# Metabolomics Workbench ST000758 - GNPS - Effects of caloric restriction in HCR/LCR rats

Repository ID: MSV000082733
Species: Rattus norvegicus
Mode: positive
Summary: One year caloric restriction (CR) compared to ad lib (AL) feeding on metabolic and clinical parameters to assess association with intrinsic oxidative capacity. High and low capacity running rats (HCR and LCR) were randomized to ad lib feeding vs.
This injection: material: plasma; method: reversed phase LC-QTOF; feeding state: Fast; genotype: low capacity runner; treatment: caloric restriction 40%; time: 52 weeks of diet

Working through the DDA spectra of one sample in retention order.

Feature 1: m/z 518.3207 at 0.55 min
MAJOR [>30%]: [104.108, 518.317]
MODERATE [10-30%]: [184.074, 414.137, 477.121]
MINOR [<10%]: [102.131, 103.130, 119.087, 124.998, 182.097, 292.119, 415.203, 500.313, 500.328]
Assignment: lysophosphatidylcholine; LPC 18:3; C26H48NO7P; [M+H]+.
Peak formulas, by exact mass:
104.108 C5H14NO+
182.097 C13H12N+
184.074 C5H15NO4P+
500.313 C26H47NO6P+ (loss of H2O)

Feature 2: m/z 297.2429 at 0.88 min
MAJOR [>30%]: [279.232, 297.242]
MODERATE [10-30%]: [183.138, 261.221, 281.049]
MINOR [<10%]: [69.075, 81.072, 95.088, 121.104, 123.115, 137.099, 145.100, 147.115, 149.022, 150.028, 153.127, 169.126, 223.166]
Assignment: C18H33O3+; most likely C18H32O3 as [M+H]+. No structure assigned. (p = 0.91).
Peak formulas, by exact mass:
145.100 C11H13+
147.115 C11H15+
153.127 C10H17O+
183.138 C11H19O2+
261.221 C18H29O+ (loss of 2 H2O)
279.232 C18H31O2+ (loss of H2O)
297.242 C18H33O3+ (precursor)

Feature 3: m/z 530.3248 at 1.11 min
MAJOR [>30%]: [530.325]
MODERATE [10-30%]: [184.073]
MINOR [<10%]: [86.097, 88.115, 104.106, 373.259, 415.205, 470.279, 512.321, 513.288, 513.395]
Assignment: Fragments are those of a lysophosphatidylcholine. Mass fits LPC 19:4, C27H48NO7P, as [M+H]+.
Peak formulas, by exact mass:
86.097 C5H12N+
104.106 C5H14NO+
184.073 C5H15NO4P+
530.325 C27H49NO7P+ (precursor)

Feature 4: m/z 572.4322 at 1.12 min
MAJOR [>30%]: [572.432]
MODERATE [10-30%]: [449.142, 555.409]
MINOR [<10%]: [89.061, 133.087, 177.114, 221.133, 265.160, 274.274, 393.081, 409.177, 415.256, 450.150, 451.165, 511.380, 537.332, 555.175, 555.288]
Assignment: Ion formula C28H62NO10+; adduct and structure open. (p = 0.98).
Peak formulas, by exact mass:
89.061 C4H9O2+
133.087 C6H13O3+
221.133 C17H17+
265.160 C19H21O+
274.274 C16H36NO2+
415.256 C18H39O10+
511.380 C26H55O9+ (loss of C2H7NO)
555.409 C28H59O10+ (loss of NH3)
572.432 C28H62NO10+ (precursor)

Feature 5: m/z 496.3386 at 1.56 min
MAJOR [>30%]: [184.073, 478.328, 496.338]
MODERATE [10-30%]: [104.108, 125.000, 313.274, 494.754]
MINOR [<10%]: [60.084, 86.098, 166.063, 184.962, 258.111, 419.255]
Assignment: Tentative: LPC 16:0 (C24H50NO7P, [M+H]+).
Peak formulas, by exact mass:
125.000 C2H6O4P+
166.063 C5H13NO3P+
184.073 C5H15NO4P+
313.274 C19H37O3+
419.255 C21H40O6P+ (loss of C3H11NO)
478.328 C24H49NO6P+ (loss of H2O)
496.338 C24H51NO7P+ (precursor)

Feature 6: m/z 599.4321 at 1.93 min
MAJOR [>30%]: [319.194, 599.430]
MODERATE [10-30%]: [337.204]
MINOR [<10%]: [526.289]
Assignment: No confident match or formula.

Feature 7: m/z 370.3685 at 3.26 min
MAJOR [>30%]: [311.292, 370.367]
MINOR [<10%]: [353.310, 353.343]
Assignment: Ion formula C23H48NO2+; adduct and structure open. (p = 1.00).
Peak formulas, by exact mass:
311.292 C20H39O2+ (loss of C3H9N)
353.343 C23H45O2+ (loss of NH3)
370.367 C23H48NO2+ (precursor)

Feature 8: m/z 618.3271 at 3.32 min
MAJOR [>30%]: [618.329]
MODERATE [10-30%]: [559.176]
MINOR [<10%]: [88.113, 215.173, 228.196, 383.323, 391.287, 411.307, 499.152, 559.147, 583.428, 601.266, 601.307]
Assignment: Unknown.
